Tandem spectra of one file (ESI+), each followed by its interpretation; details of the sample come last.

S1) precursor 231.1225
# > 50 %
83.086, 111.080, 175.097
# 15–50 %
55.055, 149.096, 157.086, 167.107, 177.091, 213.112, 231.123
Composition C11H19O5+; not identified further. Retention time: 125 s.
Assigned peaks: 231.123 = C11H19O5+ precursor; 213.112 = C11H17O4+; 177.091 = C11H13O2+; 175.097 = C8H15O4+; 167.107 = C10H15O2+; 157.086 = C8H13O3+; 149.096 = C10H13O+; 111.080 = C7H11O+; 83.086 = C6H11+; 55.055 = C4H7+

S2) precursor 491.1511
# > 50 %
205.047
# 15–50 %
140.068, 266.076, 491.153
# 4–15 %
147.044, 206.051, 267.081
Ion C22H28NaO11+, likely [M+Na]+ of C22H28O11; structure open. Retention time: 125 s.
Chance of each structure for C22H28O11 [M+Na]+: COc1cc(C(=O)C(CO)Oc2c(OC)cc(C(O)C(O)CO)cc2OC)cc(OC)c1O (in silico) (0.19); something else (0.81)
Assigned peaks: 491.153 = C22H28NaO11+ precursor; 205.047 = C9H10NaO4+; 147.044 = C9H7O2+

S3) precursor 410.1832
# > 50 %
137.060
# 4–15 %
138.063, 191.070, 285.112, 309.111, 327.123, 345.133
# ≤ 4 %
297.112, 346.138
Ion C20H28NO8+, likely [M+NH4]+ of C20H24O8; structure open. Retention time: 126 s.
Chance of each structure for C20H24O8 [M+NH4]+: Massoniresinol, COc1cc(CC2(O)COC(c3ccc(O)c(OC)c3)C2(O)CO)ccc1O (0.09); COc1cc(C2Oc3c(OC)cc(C(O)C(O)CO)cc3C2CO)ccc1O (0.06); something else (0.85)
Assigned peaks: 345.133 = C19H21O6+; 327.123 = C19H19O5+; 309.111 = C19H17O4+; 285.112 = C17H17O4+; 191.070 = C11H11O3+; 137.060 = C8H9O2+

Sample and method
Organism: Mus musculus
Mass spectrometer: Q Exactive
Study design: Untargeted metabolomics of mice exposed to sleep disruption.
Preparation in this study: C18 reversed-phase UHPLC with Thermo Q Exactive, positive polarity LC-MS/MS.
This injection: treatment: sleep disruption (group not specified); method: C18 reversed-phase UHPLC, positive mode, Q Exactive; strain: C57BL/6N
Project: ONR MouseStudy
